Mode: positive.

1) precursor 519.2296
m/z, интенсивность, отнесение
259.090, 1.000, C10H15N2O6+
277.101, 0.708, C10H17N2O7+
215.136, 0.592, 
102.047, 0.586, C8H6+•
86.088, 0.424, 
243.131, 0.401, C11H19N2O4+
197.125, 0.360, C5H17N4O4+
84.036, 0.354, 
148.055, 0.326, 
354.164, 0.295, C16H24N3O6+
372.176, 0.266, C16H26N3O7+
225.120, 0.251, 
241.080, 0.250, C10H13N2O5+
519.230, 0.224, C21H35N4O11+ precursor
130.044, 0.186, 
260.093, 0.131, 
501.220, 0.079, C21H33N4O10+ loss of H2O
170.113, 0.056, 
326.171, 0.055, C15H24N3O5+
87.092, 0.054, 
373.179, 0.054, 
216.137, 0.053, 
278.099, 0.050, 
244.132, 0.046, 
390.188, 0.044, 
129.057, 0.041, 
355.167, 0.036, 
195.073, 0.034, 
465.203, 0.034, 
483.208, 0.033, 
141.059, 0.031, 
198.127, 0.030, 
213.085, 0.028, 
167.078, 0.026, 
152.102, 0.024, 
85.042, 0.024, 
Annotation?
Ion C21H35N4O11+, likely [M+H]+ of C21H34N4O11; structure open. Class: Polypeptides. Confidence 0.94. Retention time: 43 s.

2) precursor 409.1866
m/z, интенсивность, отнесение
188.067, 1.000, C6H10N3O4+
205.094, 0.547, C6H13N4O4+
146.055, 0.324, C4H8N3O3+
118.058, 0.121, 
189.069, 0.097, 
144.075, 0.094, 
159.088, 0.060, C5H11N4O2+
206.096, 0.060, 
143.067, 0.054, 
132.075, 0.050, 
147.058, 0.038, 
170.056, 0.038, 
142.059, 0.027, 
115.048, 0.024, 
117.050, 0.023, 
Annotation?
Composition C22H25N4O4+; not identified further. Class: Indoles and derivatives. Confidence 0.99. Retention time: 50 s.

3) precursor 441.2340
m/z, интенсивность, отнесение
326.170, 1.000, C15H24N3O5+
169.129, 0.850, 
441.233, 0.688, C20H33N4O7+ precursor
227.099, 0.657, C5H15N4O6+
244.125, 0.646, 
197.125, 0.433, C5H17N4O4+
116.064, 0.373, 
245.111, 0.365, C10H17N2O5+
327.176, 0.159, 
147.070, 0.101, 
170.132, 0.095, 
130.044, 0.094, 
86.088, 0.084, 
230.109, 0.068, 
344.181, 0.062, C15H26N3O6+ loss of C5H7NO
228.101, 0.061, 
117.065, 0.060, 
298.181, 0.051, C19H24NO2+
181.094, 0.049, 
198.125, 0.048, 
246.121, 0.045, C13H16N3O2+
169.066, 0.039, 
425.130, 0.038, 
328.181, 0.037, 
110.072, 0.037, 
84.034, 0.035, 
201.121, 0.034, 
212.098, 0.032, 
229.114, 0.030, 
423.226, 0.029, 
136.056, 0.028, 
345.187, 0.027, 
209.089, 0.025, 
376.142, 0.024, 
131.040, 0.022, 
197.096, 0.022, 
Identity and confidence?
Ion C20H33N4O7+, likely [M+H]+ of C20H32N4O7; structure open. Confidence 0.93. Retention time: 58 s.
Structure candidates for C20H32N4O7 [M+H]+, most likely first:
  CC(C)C(NC(=O)C1CCCN1)C(=O)NC(CCC(=O)O)C(=O)N1CCCC1C(=O)O (in silico): 14%
  none of these: 86%

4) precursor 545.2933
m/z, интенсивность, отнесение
215.136, 1.000, 
331.160, 0.471, C13H23N4O6+
230.110, 0.448, 
316.184, 0.396, 
119.074, 0.334, 
527.283, 0.174, C23H39N6O8+ loss of H2O
545.295, 0.127, C23H41N6O9+ precursor
216.137, 0.099, 
195.072, 0.099, C4H11N4O5+
140.066, 0.085, 
332.154, 0.082, C12H22N5O6+
298.175, 0.075, C14H24N3O4+
528.288, 0.074, 
317.188, 0.061, 
213.080, 0.043, 
231.110, 0.040, 
153.097, 0.038, 
178.042, 0.038, 
202.114, 0.037, 
296.122, 0.034, 
212.099, 0.032, 
84.038, 0.027, 
529.289, 0.027, 
75.054, 0.025, 
171.109, 0.025, 
314.133, 0.025, 
264.128, 0.024, 
181.097, 0.024, 
313.152, 0.024, 
169.128, 0.020, 
303.159, 0.020, 
What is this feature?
Ion C23H41N6O9+, likely [M+H]+ of C23H40N6O9; structure open. Class: Carboxylic acids and derivatives. Confidence 0.94. Retention time: 58 s.
Structure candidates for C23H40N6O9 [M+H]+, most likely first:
  CC(C)C(NC(=O)C1CCCN1C(=O)C(NC(=O)C(CCC(N)=O)NC(=O)C(N)C(C)O)C(C)O)C(=O)O (in silico): 22%
  none of these: 78%

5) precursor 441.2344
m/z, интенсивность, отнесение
326.169, 1.000, C15H24N3O5+
227.099, 0.871, 
441.234, 0.798, C20H33N4O7+ precursor
169.128, 0.563, 
197.125, 0.397, C5H17N4O4+
245.110, 0.282, C5H17N4O7+
116.063, 0.218, 
244.125, 0.159, 
327.172, 0.143, 
228.103, 0.094, 
102.048, 0.068, 
84.035, 0.061, 
344.180, 0.059, C15H26N3O6+ loss of C5H7NO
198.128, 0.051, 
201.120, 0.050, 
170.132, 0.049, 
229.117, 0.048, C10H17N2O4+
328.171, 0.043, 
147.070, 0.042, 
246.112, 0.039, 
423.218, 0.036, 
86.089, 0.035, 
130.043, 0.033, 
298.174, 0.031, 
308.157, 0.029, 
230.104, 0.028, 
181.097, 0.025, 
185.167, 0.024, 
212.097, 0.024, 
309.174, 0.024, 
173.127, 0.021, 
What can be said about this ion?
Ion C20H33N4O7+, likely [M+H]+ of C20H32N4O7; structure open. Confidence 0.93. Retention time: 59 s.
Structure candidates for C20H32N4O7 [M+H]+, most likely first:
  CC(C)C(NC(=O)C1CCCN1)C(=O)NC(CCC(=O)O)C(=O)N1CCCC1C(=O)O (in silico): 14%
  none of these: 86%

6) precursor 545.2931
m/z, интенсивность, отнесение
215.136, 1.000, 
331.160, 0.582, C13H23N4O6+
316.185, 0.446, C14H26N3O5+
230.111, 0.435, 
527.283, 0.231, C23H39N6O8+ loss of H2O
119.075, 0.137, 
545.293, 0.119, C23H41N6O9+ precursor
298.175, 0.095, C14H24N3O4+
216.138, 0.090, 
332.161, 0.080, 
528.287, 0.068, 
317.187, 0.064, 
195.073, 0.050, 
231.114, 0.046, 
140.065, 0.038, 
287.134, 0.031, 
199.105, 0.027, 
303.167, 0.027, 
171.109, 0.026, 
314.134, 0.025, 
84.036, 0.024, 
202.114, 0.022, 
213.082, 0.021, 
296.120, 0.021, 
Identity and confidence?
Ion C23H41N6O9+, likely [M+H]+ of C23H40N6O9; structure open. Class: Carboxylic acids and derivatives. Confidence 0.97. Retention time: 60 s.
Structure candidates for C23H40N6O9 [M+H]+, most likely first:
  CC(C)C(NC(=O)C1CCCN1C(=O)C(NC(=O)C(CCC(N)=O)NC(=O)C(N)C(C)O)C(C)O)C(=O)O (in silico): 22%
  none of these: 78%

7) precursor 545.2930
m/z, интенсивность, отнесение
215.136, 1.000, 
331.161, 0.750, C13H23N4O6+
230.111, 0.625, 
316.185, 0.514, C14H26N3O5+
527.282, 0.287, C23H39N6O8+ loss of H2O
545.293, 0.149, C23H41N6O9+ precursor
119.075, 0.143, 
332.162, 0.093, 
216.140, 0.090, 
317.191, 0.086, 
298.174, 0.083, 
528.284, 0.078, 
195.072, 0.059, C4H11N4O5+
231.116, 0.045, 
213.083, 0.041, C4H13N4O6+
199.104, 0.033, 
84.036, 0.031, 
202.115, 0.031, 
303.164, 0.031, 
314.132, 0.030, 
285.155, 0.028, 
296.125, 0.020, 
Annotation?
Ion C23H41N6O9+, likely [M+H]+ of C23H40N6O9; structure open. Class: Carboxylic acids and derivatives. Confidence 0.97. Retention time: 61 s.
Structure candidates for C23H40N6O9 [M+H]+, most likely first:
  CC(C)C(NC(=O)C1CCCN1C(=O)C(NC(=O)C(CCC(N)=O)NC(=O)C(N)C(C)O)C(C)O)C(=O)O (in silico): 22%
  none of these: 78%

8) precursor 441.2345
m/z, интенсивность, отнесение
326.170, 1.000, C15H24N3O5+
227.099, 0.799, 
441.235, 0.638, C20H33N4O7+ precursor
169.129, 0.590, 
197.125, 0.485, C5H17N4O4+
116.064, 0.282, 
245.112, 0.214, C10H17N2O5+
327.173, 0.209, 
228.102, 0.073, 
198.128, 0.072, 
344.182, 0.070, C15H26N3O6+ loss of C5H7NO
244.125, 0.070, 
212.097, 0.049, 
230.111, 0.047, 
229.115, 0.043, C5H17N4O6+
170.131, 0.043, 
102.051, 0.037, 
298.175, 0.033, 
213.120, 0.025, 
86.093, 0.022, 
147.074, 0.022, 
154.082, 0.022, 
328.175, 0.021, 
84.036, 0.020, 
What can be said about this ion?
Ion C20H33N4O7+, likely [M+H]+ of C20H32N4O7; structure open. Confidence 0.94. Retention time: 61 s.
Structure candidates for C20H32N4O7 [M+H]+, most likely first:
  CC(C)C(NC(=O)C1CCCN1)C(=O)NC(CCC(=O)O)C(=O)N1CCCC1C(=O)O (in silico): 14%
  none of these: 86%

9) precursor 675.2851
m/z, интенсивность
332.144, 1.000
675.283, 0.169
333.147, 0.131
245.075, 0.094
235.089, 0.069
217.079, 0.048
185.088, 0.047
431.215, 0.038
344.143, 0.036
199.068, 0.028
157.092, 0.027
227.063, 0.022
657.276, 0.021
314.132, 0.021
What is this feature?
Ion C27H43N6O14+, likely [M+H]+ of C27H42N6O14; structure open. Class: Polypeptides. Confidence 0.98. Retention time: 67 s.

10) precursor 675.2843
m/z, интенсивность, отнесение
332.144, 1.000, 
675.282, 0.171, C27H43N6O14+ precursor
333.148, 0.137, 
245.073, 0.102, C4H13N4O8+
235.089, 0.098, 
199.067, 0.069, 
157.093, 0.066, 
227.065, 0.065, C9H11N2O5+
217.079, 0.064, 
185.087, 0.060, 
431.209, 0.043, 
181.057, 0.037, 
148.055, 0.033, 
314.132, 0.029, 
344.143, 0.028, 
What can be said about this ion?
Ion C27H43N6O14+, likely [M+H]+ of C27H42N6O14; structure open. Class: Polypeptides. Confidence 0.98. Retention time: 69 s.

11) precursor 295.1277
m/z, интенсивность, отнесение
166.082, 1.000, 
120.074, 0.645, 
232.095, 0.181, C13H14NO3+ loss of CH5NO2
295.127, 0.165, C14H19N2O5+ precursor
130.045, 0.156, 
84.036, 0.140, 
278.105, 0.112, 
167.085, 0.089, 
186.089, 0.088, 
121.078, 0.064, 
149.053, 0.045, 
85.040, 0.039, 
103.045, 0.026, 
279.103, 0.026, 
86.088, 0.022, 
Best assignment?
Ion C14H19N2O5+, likely [M+H]+ of C14H18N2O5; structure open. Class: Carboxylic acids and derivatives. Confidence 0.99. Retention time: 81 s.
Structure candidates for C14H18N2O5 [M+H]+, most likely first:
  Glutamylphenylalanine, NC(CCC(=O)NC(Cc1ccccc1)C(=O)O)C(=O)O: 25%
  none of these: 75%

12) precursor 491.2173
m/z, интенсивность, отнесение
229.153, 1.000, C11H21N2O3+
182.039, 0.223, C3H8N3O6+
263.068, 0.203, 
171.071, 0.099, 
360.685, 0.096, 
230.155, 0.075, 
427.228, 0.056, 
245.122, 0.053, 
246.044, 0.050, C9H12NO5S+
129.096, 0.048, 
136.031, 0.046, 
183.148, 0.045, C10H19N2O+
183.043, 0.040, 
126.047, 0.038, 
488.232, 0.038, 
235.119, 0.036, 
491.218, 0.035, C20H35N4O8S+ precursor
164.030, 0.033, 
101.012, 0.032, 
244.131, 0.031, 
84.036, 0.029, 
428.223, 0.029, 
489.243, 0.028, 
86.086, 0.027, 
199.072, 0.027, 
223.155, 0.027, 
88.031, 0.026, 
361.190, 0.026, 
147.068, 0.024, 
245.056, 0.024, 
120.071, 0.021, 
304.108, 0.021, 
176.039, 0.020, 
303.154, 0.020, 
Identity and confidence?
Ion C20H35N4O8S+, likely [M+H]+ of C20H34N4O8S; structure open. Class: Polypeptides. Confidence 0.92. Retention time: 84 s.
Structure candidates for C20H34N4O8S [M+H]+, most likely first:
  CC(C)CC(NC(=O)C1CCCN1C(=O)C(CC(=O)O)NC(=O)C(N)CCS(C)=O)C(=O)O (in silico): 6%
  CCC(C)C(NC(=O)C1CCCN1C(=O)C(CCS(C)=O)NC(=O)C(N)CC(=O)O)C(=O)O (in silico): 5%
  none of these: 89%

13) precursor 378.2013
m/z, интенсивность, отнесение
136.070, 1.000, C3H10N3O3+
235.141, 0.735, 
116.062, 0.579, C9H8+•
263.138, 0.496, C14H19N2O3+
279.127, 0.170, 
118.078, 0.073, 
236.143, 0.068, 
264.138, 0.067, C18H18NO+
376.197, 0.062, 
298.979, 0.061, 
173.084, 0.058, 
86.088, 0.055, 
265.031, 0.053, 
116.040, 0.052, 
184.094, 0.052, 
130.104, 0.050, 
185.086, 0.050, 
296.083, 0.049, 
132.058, 0.047, 
123.074, 0.044, 
172.035, 0.044, C5H6N3O4+
284.165, 0.044, C18H22NO2+ loss of CH6N2O3
146.076, 0.043, 
184.118, 0.043, 
95.054, 0.040, 
118.947, 0.040, 
119.037, 0.040, 
235.072, 0.040, C11H11N2O4+
245.089, 0.040, 
264.109, 0.040, 
169.091, 0.039, 
221.105, 0.039, 
99.048, 0.037, 
150.026, 0.037, 
171.103, 0.034, 
225.111, 0.034, 
Annotation?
Ion C19H28N3O5+, likely [M+H]+ of C19H27N3O5; structure open. Class: Carboxylic acids and derivatives. Confidence 0.93. Retention time: 85 s.
Structure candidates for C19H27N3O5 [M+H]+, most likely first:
  Tyr-Val-Pro, CC(C)C(NC(=O)C(N)Cc1ccc(O)cc1)C(=O)N1CCCC1C(=O)O: 14%
  Val-Tyr-Pro, CC(C)C(N)C(=O)NC(Cc1ccc(O)cc1)C(=O)N1CCCC1C(=O)O: 7%
  none of these: 79%

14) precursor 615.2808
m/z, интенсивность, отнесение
615.281, 1.000, C26H43N6O9S+ precursor
247.108, 0.484, C13H15N2O3+
129.097, 0.117, 
369.174, 0.080, 
240.132, 0.063, 
376.155, 0.060, 
248.110, 0.052, 
222.120, 0.046, 
209.088, 0.041, C5H13N4O5+
150.053, 0.039, 
181.093, 0.038, C4H13N4O4+
351.166, 0.032, 
249.113, 0.029, 
84.071, 0.021, 
358.144, 0.020, 
466.231, 0.019, 
370.178, 0.019, 
205.091, 0.019, 
286.138, 0.018, 
195.109, 0.017, 
199.104, 0.017, 
84.035, 0.013, 
597.278, 0.012, 
352.166, 0.012, 
223.101, 0.011, 
467.234, 0.010, 
333.154, 0.010, 
What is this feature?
Ion C26H43N6O9S+, likely [M+H]+ of C26H42N6O9S; structure open. Class: Polypeptides. Confidence 0.93. Retention time: 88 s.
Structure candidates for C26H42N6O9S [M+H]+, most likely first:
  CSCCC(NC(=O)C1CCCN1C(=O)C(CCC(=O)O)NC(=O)C(CCCCN)NC(=O)C1CCC(=O)N1)C(=O)O (in silico): 23%
  none of these: 77%

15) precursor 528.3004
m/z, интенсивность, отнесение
312.188, 1.000, C10H26N5O6+
528.302, 0.989, C24H42N5O8+ precursor
217.115, 0.917, 
318.162, 0.600, C8H24N5O8+
183.145, 0.415, 
211.140, 0.305, C6H19N4O4+
244.127, 0.170, C10H18N3O4+
313.186, 0.152, 
319.170, 0.110, 
510.292, 0.080, C24H40N5O7+ loss of H2O
511.293, 0.059, 
199.103, 0.058, C4H15N4O5+
268.159, 0.051, C8H22N5O5+
294.188, 0.049, 
251.142, 0.047, C18H19O+
365.227, 0.047, C16H33N2O7+
86.088, 0.043, 
341.219, 0.041, 
218.111, 0.039, 
269.160, 0.038, 
519.223, 0.036, 
314.195, 0.033, 
420.138, 0.033, 
427.174, 0.033, 
88.030, 0.032, 
340.059, 0.032, 
253.132, 0.031, 
381.090, 0.030, 
386.111, 0.030, 
389.141, 0.030, 
447.719, 0.030, 
127.079, 0.029, 
173.046, 0.029, 
245.125, 0.029, 
302.124, 0.029, 
300.159, 0.028, 
Which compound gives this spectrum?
Ion C24H42N5O8+, likely [M+H]+ of C24H41N5O8; structure open. Class: Polypeptides. Confidence 0.94. Retention time: 103 s.
Structure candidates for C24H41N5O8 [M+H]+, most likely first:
  CCC(C)C(NC(=O)C1CCCN1)C(=O)NC(C(=O)N1CCCC1C(=O)NC(C(=O)O)C(C)O)C(C)O (in silico): 8%
  CC(C)CC(NC(=O)C1CCCN1)C(=O)NC(C(=O)N1CCCC1C(=O)NC(C(=O)O)C(C)O)C(C)O (in silico): 5%
  none of these: 87%

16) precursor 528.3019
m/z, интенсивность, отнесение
528.301, 1.000, C24H42N5O8+ precursor
312.189, 0.815, 
217.113, 0.698, 
318.164, 0.515, C13H24N3O6+
183.143, 0.410, 
211.140, 0.238, C6H19N4O4+
510.283, 0.076, 
319.168, 0.075, 
218.118, 0.065, 
313.191, 0.063, 
268.164, 0.058, C13H22N3O3+
199.101, 0.057, 
110.063, 0.043, 
184.148, 0.037, 
200.106, 0.037, C13H14NO+
86.087, 0.035, 
294.187, 0.033, 
300.154, 0.031, 
414.215, 0.030, 
250.152, 0.029, 
314.202, 0.029, 
484.271, 0.029, 
284.123, 0.028, 
274.140, 0.026, 
371.217, 0.025, 
445.209, 0.022, 
488.048, 0.021, 
489.569, 0.021, 
267.182, 0.020, 
393.266, 0.020, 
183.106, 0.019, 
209.089, 0.019, 
361.194, 0.019, 
181.092, 0.019, 
284.187, 0.019, 
347.133, 0.019, 
What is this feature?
Ion C24H42N5O8+, likely [M+H]+ of C24H41N5O8; structure open. Class: Polypeptides. Confidence 0.95. Retention time: 104 s.
Structure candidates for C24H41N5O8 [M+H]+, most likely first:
  CC(C)CC(NC(=O)C1CCCN1)C(=O)NC(C(=O)N1CCCC1C(=O)NC(C(=O)O)C(C)O)C(C)O (in silico): 13%
  CCC(C)C(NC(=O)C1CCCN1)C(=O)NC(C(=O)N1CCCC1C(=O)NC(C(=O)O)C(C)O)C(C)O (in silico): 5%
  none of these: 82%

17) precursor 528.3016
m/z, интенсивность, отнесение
528.302, 1.000, C24H42N5O8+ precursor
312.189, 0.873, 
217.116, 0.712, 
318.163, 0.679, 
183.146, 0.297, 
211.141, 0.262, C9H17N5O+•
313.191, 0.148, 
319.167, 0.143, 
218.117, 0.111, 
268.164, 0.084, C13H22N3O3+
510.289, 0.083, C24H40N5O7+ loss of H2O
171.108, 0.076, 
86.087, 0.074, 
199.103, 0.064, C4H15N4O5+
511.290, 0.050, 
212.146, 0.047, 
360.677, 0.034, 
184.149, 0.033, 
302.133, 0.033, 
216.141, 0.032, 
526.198, 0.029, 
365.109, 0.029, 
430.185, 0.029, 
185.151, 0.027, 
129.953, 0.026, 
409.249, 0.026, 
130.048, 0.025, 
346.173, 0.025, 
300.138, 0.024, 
432.006, 0.024, 
251.108, 0.024, 
251.135, 0.024, 
444.195, 0.024, 
466.338, 0.024, 
171.068, 0.023, 
244.131, 0.023, 
What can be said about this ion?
Ion C24H42N5O8+, likely [M+H]+ of C24H41N5O8; structure open. Class: Polypeptides. Confidence 0.96. Retention time: 105 s.
Structure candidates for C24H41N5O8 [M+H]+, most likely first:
  CCC(C)C(NC(=O)C1CCCN1)C(=O)NC(C(=O)N1CCCC1C(=O)NC(C(=O)O)C(C)O)C(C)O (in silico): 8%
  CC(C)CC(NC(=O)C1CCCN1)C(=O)NC(C(=O)N1CCCC1C(=O)NC(C(=O)O)C(C)O)C(C)O (in silico): 5%
  none of these: 87%

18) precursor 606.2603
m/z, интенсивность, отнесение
606.259, 1.000, C24H40N5O13+ precursor
245.072, 0.816, 
346.125, 0.741, C13H20N3O8+
475.166, 0.717, 
203.099, 0.411, 
231.095, 0.398, C7H13N5O4+•
140.064, 0.370, 
376.169, 0.340, 
217.078, 0.264, 
102.046, 0.239, C8H6+•
243.130, 0.230, C6H19N4O6+
132.096, 0.186, 
588.250, 0.183, C24H38N5O12+ loss of H2O
213.083, 0.177, C4H13N4O6+
181.054, 0.175, 
227.061, 0.175, 
447.171, 0.172, C17H27N4O10+
204.102, 0.164, 
476.174, 0.152, 
86.087, 0.125, 
185.091, 0.118, C8H13N2O3+
358.161, 0.117, C15H24N3O7+
377.180, 0.114, 
199.066, 0.107, 
457.155, 0.106, C18H25N4O10+
187.105, 0.104, 
328.113, 0.104, C13H18N3O7+
130.044, 0.095, 
217.058, 0.091, 
487.188, 0.084, 
232.097, 0.075, 
560.266, 0.075, 
84.032, 0.065, 
246.077, 0.065, 
261.145, 0.065, C11H21N2O5+
150.067, 0.064, 
Which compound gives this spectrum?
Ion C24H40N5O13+, likely [M+H]+ of C24H39N5O13; structure open. Confidence 0.97. Retention time: 111 s.

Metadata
Study organism: Homo sapiens
MS platform: maXis
Material: culture supernatant
Medium: tryptic soy broth
Extract: SPE, 100% methanol elution
Setting: aerobic
Method: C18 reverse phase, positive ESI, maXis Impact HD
Strain: Escherichia coli MS 110-3
Title: HMP cultures full set
Keywords: bacteria, cultures, gut
